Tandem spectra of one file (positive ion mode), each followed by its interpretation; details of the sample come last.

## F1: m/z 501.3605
101.0698; 17 C4H9N2O+ | 129.0649; 26 C5H9N2O2+ | 129.1014; 36 C6H13N2O+ | 130.0858; 32 C6H12NO2+ | 147.1123; 60 C6H15N2O2+ |
226.2164; 52 C14H28NO+ | 244.2267; 63 C14H30NO2+ | 258.1444; 17 | 355.2592; 24 | 501.3645; 100 C25H49N4O6+ precursor
Interpretation: Ion C25H49N4O6+, likely [M+H]+ of C25H48N4O6; structure open. Confidence 1.00. RT = 7.8 min.
Chance of each structure for C25H48N4O6 [M+H]+: 0.15 CCCCCCCCCCCC(O)CC(=O)NC(CCC(N)=O)C(=O)NC(CCCCN)C(=O)O (in silico); 0.85 none of these

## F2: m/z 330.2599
95.0824; 9 | 97.1002; 31 C7H13+ | 98.1031; 9 | 105.0671; 9 | 121.0990; 14 C9H13+ |
132.1011; 100 C6H14NO2+ | 133.1028; 12 | 163.1502; 10 | 166.0851; 9 C9H12NO2+ | 309.2989; 15
Interpretation: The ion is C18H36NO4+. Confidence 0.93. RT = 9.8 min

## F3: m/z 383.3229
95.0846; 5 C7H11+ | 97.0999; 5 C7H13+ | 115.0851; 55 C5H11N2O+ | 116.0696; 100 C5H10NO2+ | 121.1006; 5 C9H13+ |
133.0966; 29 C5H13N2O2+ | 136.9744; 5 | 320.2975; 5 | 366.3022; 4 C22H40NO3+ (loss of NH3) | 383.3260; 26 C22H43N2O3+ precursor
Interpretation: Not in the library, but it fragments like FA 20:1 amide of ornithine offset by -42.0470 = -C3H6. So [M+H]+ of C22H42N2O3. Probably C3H6 fewer (shorter chain); the site is not known. RT = 9.9 min

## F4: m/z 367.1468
118.0652; 24 C8H8N+ | 130.0644; 36 C9H8N+ | 144.0805; 55 C10H10N+ | 146.0592; 98 C9H8NO+ | 156.0808; 47 C11H10N+ |
175.0337; 24 | 183.0911; 23 C12H11N2+ | 188.0706; 100 C11H10NO2+ | 229.0976; 61 C13H13N2O2+ | 332.1141; 31 C17H18NO6+ (loss of H2O + NH3)
Interpretation: Tentative: 1-beta-D-Glucopyranosyl-L-tryptophan (C17H22N2O7, [M+H]+), NC(Cc1cn(C2OC(CO)C(O)C(O)C2O)c2ccccc12)C(=O)O, or a close isomer. Compound class: Nucleoside and nucleotide analogues. RT = 1.7 min

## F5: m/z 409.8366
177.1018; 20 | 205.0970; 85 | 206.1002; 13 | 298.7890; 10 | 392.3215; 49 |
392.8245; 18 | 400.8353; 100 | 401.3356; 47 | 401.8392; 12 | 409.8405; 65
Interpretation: No confident match or formula. RT = 7.2 min

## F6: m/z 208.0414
96.0437; 5 C5H6NO+ | 98.0587; 4 | 103.0528; 28 C8H7+ | 114.0370; 6 | 114.0911; 4 |
118.0635; 4 C8H8N+ (loss of C2H2O2S) | 120.0799; 100 C8H10N+ (loss of C2O2S) | 121.0836; 10 | 152.1066; 8 | 154.0738; 5
Interpretation: The ion is best explained as C10H10NO2S+. RT = 4.8 min

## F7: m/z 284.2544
95.0843; 78 C7H11+ | 97.1005; 8 C7H13+ | 109.0999; 33 C8H13+ | 123.1161; 10 C9H15+ | 191.0857; 18 |
192.0927; 35 | 203.0853; 10 | 220.0879; 28 | 224.2371; 100 C15H30N+ (loss of C2H4O2) | 225.2398; 16
Interpretation: The ion is C17H34NO2+. Confidence 0.93. RT = 10.3 min

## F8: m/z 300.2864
95.0846; 68 C7H11+ | 96.0863; 34 | 97.1004; 46 C7H13+ | 105.0666; 29 | 109.1000; 50 C8H13+ |
282.2808; 100 C18H36NO+ (loss of H2O) | 283.2645; 56 C18H35O2+ (loss of NH3) | 284.2703; 25 | 298.3397; 24 | 300.2886; 27 C18H38NO2+ precursor
Interpretation: The ion is C18H38NO2+. Confidence 0.91. RT = 12.0 min.
Chance of each structure for C18H37NO2 [M+H]+: 0.26 Palmitoylethanolamide, CCCCCCCCCCCCCCCC(=O)NCCO; 0.74 none of these

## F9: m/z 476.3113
104.0517; 52 C4H10NS+ | 129.1017; 28 C6H13N2O+ | 130.0855; 61 C6H12NO2+ | 147.1124; 95 C6H15N2O2+ | 181.1589; 13 C12H21O+ |
198.1850; 100 C12H24NO+ | 199.1885; 13 | 254.2110; 14 C15H28NO2+ | 278.1540; 9 C11H24N3O3S+ | 476.3147; 70 C23H46N3O5S+ precursor
Interpretation: Ion C23H46N3O5S+, likely [M+H]+ of C23H45N3O5S; structure open. Class: Carboxylic acids and derivatives. Confidence 0.99. RT = 7.6 min.
Chance of each structure for C23H45N3O5S [M+H]+: 0.21 CCCCCCCCCC(O)CC(=O)NC(CCSC)C(=O)NC(CCCCN)C(=O)O (in silico); 0.79 none of these

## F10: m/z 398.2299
104.0519; 1 C4H10NS+ | 126.0327; 1 | 172.0396; 8 | 188.0060; 1 | 206.0146; 1 |
267.1933; 14 | 268.1970; 1 | 296.2939; 4 | 297.2987; 3 | 398.2337; 100 C19H37NNaO4S+ precursor
Interpretation: Ion C19H37NNaO4S+, likely [M+Na]+ of C19H37NO4S; structure open. Class: Carboxylic acids and derivatives. Confidence 0.97. RT = 10.4 min.
Chance of each structure for C19H37NO4S [M+Na]+: 0.17 3-hydroxytetradecanoyl methionine, CCCCCCCCCCCC(O)CC(=O)NC(CCSC)C(=O)O (in silico); 0.83 none of these

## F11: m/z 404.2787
97.1004; 6 C7H13+ | 102.0544; 9 C4H8NO2+ | 104.0519; 76 C4H10NS+ | 106.0471; 6 | 133.0312; 38 C5H9O2S+ |
150.0577; 100 C5H12NO2S+ | 151.0603; 7 | 254.2481; 16 | 338.2687; 15 C20H36NO3+ (loss of CH6OS) | 386.2715; 7
Interpretation: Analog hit: FA 16:1 amide of methionine | [M+H]+ | delta +18.0106 | +H2O. Ion formula C21H42NO4S+. Likely change: water added: a hydrated form, or a less dehydrated ion of the same compound. The scaffold is a hypothesis. RT = 11.6 min

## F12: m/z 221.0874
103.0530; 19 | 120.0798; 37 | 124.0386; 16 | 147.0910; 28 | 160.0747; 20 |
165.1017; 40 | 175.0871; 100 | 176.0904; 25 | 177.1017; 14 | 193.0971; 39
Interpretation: No confident match or formula. RT = 4.1 min

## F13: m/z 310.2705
95.0847; 100 C7H11+ | 107.0847; 24 C8H11+ | 109.1002; 34 C8H13+ | 121.0992; 18 C9H13+ | 123.1153; 12 C9H15+ |
136.9754; 16 | 137.1323; 11 C10H17+ | 154.1593; 14 C10H20N+ | 175.0331; 11 | 250.2524; 70 C17H32N+ (loss of C2H4O2)
Interpretation: The ion is C19H36NO2+. Confidence 0.93. RT = 10.8 min

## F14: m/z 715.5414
100.1108; 100 C6H14N+ | 199.1803; 12 C11H23N2O+ | 210.1488; 13 C12H20NO2+ | 224.1643; 17 C13H22NO2+ | 227.1752; 18 C12H23N2O2+ |
340.2593; 41 | 354.2748; 99 | 355.2782; 22 | 467.3588; 35 | 481.3743; 17
Interpretation: Ion C40H71N6O5+, likely [M+H]+ of C40H70N6O5; structure open. Class: Carboxylic acids and derivatives. Confidence 0.91. RT = 8.7 min

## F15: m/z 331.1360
95.0590; 100 C5H7N2+ | 112.0859; 49 C5H10N3+ | 137.0227; 53 C7H5O3+ | 138.0655; 34 C6H8N3O+ | 138.1020; 69 C7H12N3+ |
192.0657; 10 C10H10NO3+ | 193.0611; 9 C9H9N2O3+ | 195.1236; 15 C9H15N4O+ | 287.1137; 17 C14H15N4O3+ (loss of C2H4O) | 331.1393; 11 C16H19N4O4+ precursor
Interpretation: Ion C16H19N4O4+, likely [M+H]+ of C16H18N4O4; structure open. Class: Carboxylic acids and derivatives. Confidence 0.92. RT = 4.8 min.
Chance of each structure for C16H18N4O4 [M+H]+: 0.15 CC1OC(c2cccc(O)c2O)=NC1C(=O)NCCc1cnc[nH]1; 0.85 none of these

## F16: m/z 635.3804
131.0693; 8 C6H11O3+ | 133.0852; 100 C6H13O3+ | 134.0886; 11 | 175.0968; 5 C8H15O4+ | 177.1124; 46 C8H17O4+ |
178.1147; 4 | 221.1386; 8 C10H21O5+ | 265.1635; 4 | 347.1572; 4 | 635.3829; 7 C28H59O15+ precursor
Interpretation: The ion is C28H59O15+. Class: Organooxygen compounds. Confidence 1.00. RT = 5.2 min

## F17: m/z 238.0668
107.0116; 6 | 109.0273; 11 C6H5O2+ | 135.0913; 3 | 136.0383; 4 C7H6NO2+ | 137.0225; 100 C7H5O3+ |
138.0258; 8 | 164.0706; 3 | 174.0574; 3 | 192.0656; 11 C10H10NO3+ (loss of CH2O2) | 238.0707; 8 C11H12NO5+ precursor
Interpretation: Ion C11H12NO5+, likely [M+H]+ of C11H11NO5; structure open. Class: Carboxylic acids and derivatives. Confidence 0.98. RT = 4.7 min.
Chance of each structure for C11H11NO5 [M+H]+: 0.19 CC1OC(c2cccc(O)c2O)=NC1C(=O)O; 0.81 none of these

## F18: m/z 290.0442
105.0324; 9 C7H5O+ | 129.1014; 11 | 160.0394; 16 C9H6NO2+ | 210.0550; 16 | 216.0118; 61 C11H6NO2S+ (loss of C3H6O2) |
217.0155; 8 | 227.0159; 12 C13H7O2S+ (loss of CH5NO2) | 244.0426; 100 C13H10NO2S+ (loss of CH2O2) | 245.0464; 15 | 290.0478; 18 C14H12NO4S+ precursor
Interpretation: Ion C14H12NO4S+, likely [M+H]+ of C14H11NO4S; structure open. Class: Naphthalenes. Confidence 0.97. RT = 6.9 min.
Chance of each structure for C14H11NO4S [M+H]+: 0.20 O=C1C2=C(SCCC(C(=O)O)N2)C(=O)c2ccccc21 (in silico); 0.80 none of these

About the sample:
Species: Photorhabdus or Xenorhabdus
Acquired on: impact
Preparation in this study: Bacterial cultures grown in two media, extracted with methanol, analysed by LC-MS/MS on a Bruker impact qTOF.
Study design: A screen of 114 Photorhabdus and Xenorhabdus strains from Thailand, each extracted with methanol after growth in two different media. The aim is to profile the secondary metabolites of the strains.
Extract: methanol
Method: Bruker impact qTOF LC-MS/MS
Material: bacterial culture extract
Title: PhotoXeno Thai screen
MassIVE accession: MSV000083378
